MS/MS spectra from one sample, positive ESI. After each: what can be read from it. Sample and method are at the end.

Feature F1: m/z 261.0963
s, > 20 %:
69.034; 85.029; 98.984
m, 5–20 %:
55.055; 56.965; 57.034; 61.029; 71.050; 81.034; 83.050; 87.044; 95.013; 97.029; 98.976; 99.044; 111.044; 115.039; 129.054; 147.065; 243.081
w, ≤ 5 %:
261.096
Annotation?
Composition C11H17O7+; not identified further. CE 27.5.
Peak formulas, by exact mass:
- 261.096: C11H17O7+ (precursor)
- 147.065: C6H11O4+
- 129.054: C6H9O3+
- 115.039: C5H7O3+
- 111.044: C6H7O2+
- 99.044: C5H7O2+
- 97.029: C5H5O2+
- 95.013: C5H3O2+
- 87.044: C4H7O2+
- 85.029: C4H5O2+
- 83.050: C5H7O+
- 81.034: C5H5O+
- 71.050: C4H7O+
- 69.034: C4H5O+
- 61.029: C2H5O2+
- 57.034: C3H5O+
- 55.055: C4H7+

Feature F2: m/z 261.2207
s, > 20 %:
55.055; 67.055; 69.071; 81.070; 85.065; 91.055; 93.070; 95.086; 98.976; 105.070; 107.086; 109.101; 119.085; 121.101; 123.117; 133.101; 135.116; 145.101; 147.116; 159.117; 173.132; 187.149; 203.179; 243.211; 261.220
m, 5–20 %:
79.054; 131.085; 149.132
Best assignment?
Composition C18H29O+; not identified further. Likely class: Prenol lipids. CE 27.5.
Peak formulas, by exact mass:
- 261.220: C18H29O+ (precursor)
- 243.211: C18H27+ (H2O lost)
- 203.179: C15H23+ (C3H6O lost)
- 187.149: C14H19+ (C4H10O lost)
- 173.132: C13H17+ (C5H12O lost)
- 159.117: C12H15+
- 149.132: C11H17+
- 147.116: C11H15+
- 145.101: C11H13+
- 135.116: C10H15+
- 133.101: C10H13+
- 131.085: C10H11+
- 123.117: C9H15+
- 121.101: C9H13+
- 119.085: C9H11+
- 109.101: C8H13+
- 107.086: C8H11+
- 105.070: C8H9+
- 95.086: C7H11+
- 93.070: C7H9+
- 91.055: C7H7+
- 85.065: C5H9O+
- 81.070: C6H9+
- 79.054: C6H7+
- 69.071: C5H9+
- 67.055: C5H7+
- 55.055: C4H7+

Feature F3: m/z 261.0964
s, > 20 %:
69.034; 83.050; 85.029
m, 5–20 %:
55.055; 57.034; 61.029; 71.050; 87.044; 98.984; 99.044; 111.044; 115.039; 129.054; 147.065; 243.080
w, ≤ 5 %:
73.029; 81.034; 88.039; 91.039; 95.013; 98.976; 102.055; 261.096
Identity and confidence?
Composition C11H17O7+; not identified further. CE 27.5.
Peak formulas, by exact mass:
- 261.096: C11H17O7+ (precursor)
- 147.065: C6H11O4+
- 129.054: C6H9O3+
- 115.039: C5H7O3+
- 111.044: C6H7O2+
- 99.044: C5H7O2+
- 91.039: C3H7O3+
- 87.044: C4H7O2+
- 85.029: C4H5O2+
- 83.050: C5H7O+
- 71.050: C4H7O+
- 69.034: C4H5O+
- 61.029: C2H5O2+
- 57.034: C3H5O+
- 55.055: C4H7+

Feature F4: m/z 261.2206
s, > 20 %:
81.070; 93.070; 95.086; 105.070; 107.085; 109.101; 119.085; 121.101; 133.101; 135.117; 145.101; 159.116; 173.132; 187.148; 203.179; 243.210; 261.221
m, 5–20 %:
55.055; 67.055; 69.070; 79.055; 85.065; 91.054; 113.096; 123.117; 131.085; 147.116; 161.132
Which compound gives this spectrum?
Composition C18H29O+; not identified further. CE 27.5.
Peak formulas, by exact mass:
- 261.221: C18H29O+ (precursor)
- 243.210: C18H27+ (H2O lost)
- 203.179: C15H23+ (C3H6O lost)
- 187.148: C14H19+ (C4H10O lost)
- 173.132: C13H17+ (C5H12O lost)
- 161.132: C12H17+
- 159.116: C12H15+
- 147.116: C11H15+
- 145.101: C11H13+
- 135.117: C10H15+
- 133.101: C10H13+
- 131.085: C10H11+
- 123.117: C9H15+
- 121.101: C9H13+
- 119.085: C9H11+
- 113.096: C7H13O+
- 109.101: C8H13+
- 107.085: C8H11+
- 105.070: C8H9+
- 95.086: C7H11+
- 93.070: C7H9+
- 91.054: C7H7+
- 85.065: C5H9O+
- 81.070: C6H9+
- 79.055: C6H7+
- 69.070: C5H9+
- 67.055: C5H7+
- 55.055: C4H7+

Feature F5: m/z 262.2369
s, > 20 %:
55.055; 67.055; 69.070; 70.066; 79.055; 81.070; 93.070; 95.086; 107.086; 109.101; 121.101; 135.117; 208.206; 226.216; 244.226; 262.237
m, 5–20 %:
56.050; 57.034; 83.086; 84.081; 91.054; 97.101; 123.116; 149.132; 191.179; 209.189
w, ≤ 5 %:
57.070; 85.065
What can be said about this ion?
C14H32NO3+; most likely C14H31NO3 as [M+H]+. No structure assigned. CE 27.5.
Peak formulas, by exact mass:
- 262.237: C14H32NO3+ (precursor)
- 244.226: C14H30NO2+ (H2O lost)
- 226.216: C14H28NO+ (2 H2O lost)
- 209.189: C14H25O+ (2 H2O + NH3 lost)
- 208.206: C14H26N+ (3 H2O lost)
- 191.179: C14H23+ (H9NO3 lost)
- 149.132: C11H17+
- 135.117: C10H15+
- 123.116: C9H15+
- 121.101: C9H13+
- 109.101: C8H13+
- 107.086: C8H11+
- 97.101: C7H13+
- 95.086: C7H11+
- 93.070: C7H9+
- 91.054: C7H7+
- 85.065: C5H9O+
- 84.081: C5H10N+
- 83.086: C6H11+
- 81.070: C6H9+
- 79.055: C6H7+
- 70.066: C4H8N+
- 69.070: C5H9+
- 67.055: C5H7+
- 57.070: C4H9+
- 57.034: C3H5O+
- 56.050: C3H6N+
- 55.055: C4H7+

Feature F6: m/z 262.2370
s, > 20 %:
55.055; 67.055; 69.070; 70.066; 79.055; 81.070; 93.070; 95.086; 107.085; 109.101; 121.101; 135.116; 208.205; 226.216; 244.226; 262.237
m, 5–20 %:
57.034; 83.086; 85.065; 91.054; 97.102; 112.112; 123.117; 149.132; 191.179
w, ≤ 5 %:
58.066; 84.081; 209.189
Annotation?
Composition C14H32NO3+; not identified further. CE 27.5.
Peak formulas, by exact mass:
- 262.237: C14H32NO3+ (precursor)
- 244.226: C14H30NO2+ (H2O lost)
- 226.216: C14H28NO+ (2 H2O lost)
- 209.189: C14H25O+ (2 H2O + NH3 lost)
- 208.205: C14H26N+ (3 H2O lost)
- 191.179: C14H23+ (H9NO3 lost)
- 149.132: C11H17+
- 135.116: C10H15+
- 123.117: C9H15+
- 121.101: C9H13+
- 112.112: C7H14N+
- 109.101: C8H13+
- 107.085: C8H11+
- 97.102: C7H13+
- 95.086: C7H11+
- 93.070: C7H9+
- 91.054: C7H7+
- 85.065: C5H9O+
- 84.081: C5H10N+
- 83.086: C6H11+
- 81.070: C6H9+
- 79.055: C6H7+
- 70.066: C4H8N+
- 69.070: C5H9+
- 67.055: C5H7+
- 58.066: C3H8N+
- 57.034: C3H5O+
- 55.055: C4H7+

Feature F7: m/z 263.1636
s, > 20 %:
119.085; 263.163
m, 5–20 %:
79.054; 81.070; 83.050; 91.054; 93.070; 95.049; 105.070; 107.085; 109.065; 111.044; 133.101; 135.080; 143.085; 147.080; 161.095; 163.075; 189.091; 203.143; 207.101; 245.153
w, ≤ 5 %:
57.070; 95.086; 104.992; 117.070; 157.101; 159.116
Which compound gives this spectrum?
Composition C16H23O3+; not identified further. CE 27.5.
Peak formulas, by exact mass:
- 263.163: C16H23O3+ (precursor)
- 245.153: C16H21O2+ (H2O lost)
- 207.101: C12H15O3+ (C4H8 lost)
- 203.143: C14H19O+ (C2H4O2 lost)
- 189.091: C12H13O2+ (C4H10O lost)
- 163.075: C10H11O2+
- 161.095: C11H13O+
- 159.116: C12H15+
- 157.101: C12H13+
- 147.080: C10H11O+
- 143.085: C11H11+
- 135.080: C9H11O+
- 133.101: C10H13+
- 119.085: C9H11+
- 117.070: C9H9+
- 111.044: C6H7O2+
- 109.065: C7H9O+
- 107.085: C8H11+
- 105.070: C8H9+
- 95.086: C7H11+
- 95.049: C6H7O+
- 93.070: C7H9+
- 91.054: C7H7+
- 83.050: C5H7O+
- 81.070: C6H9+
- 79.054: C6H7+
- 57.070: C4H9+

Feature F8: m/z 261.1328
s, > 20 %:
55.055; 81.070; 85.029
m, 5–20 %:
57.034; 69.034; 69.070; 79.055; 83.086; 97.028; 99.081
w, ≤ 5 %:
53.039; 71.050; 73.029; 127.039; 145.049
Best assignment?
Composition C12H21O6+; not identified further. CE 27.5.
Peak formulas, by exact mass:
- 99.081: C6H11O+
- 97.028: C5H5O2+
- 85.029: C4H5O2+
- 83.086: C6H11+
- 81.070: C6H9+
- 79.055: C6H7+
- 69.070: C5H9+
- 69.034: C4H5O+
- 57.034: C3H5O+
- 55.055: C4H7+

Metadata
Organism listed for the study: Nerium oleander
Mass spectrometer: Q Exactive
Project: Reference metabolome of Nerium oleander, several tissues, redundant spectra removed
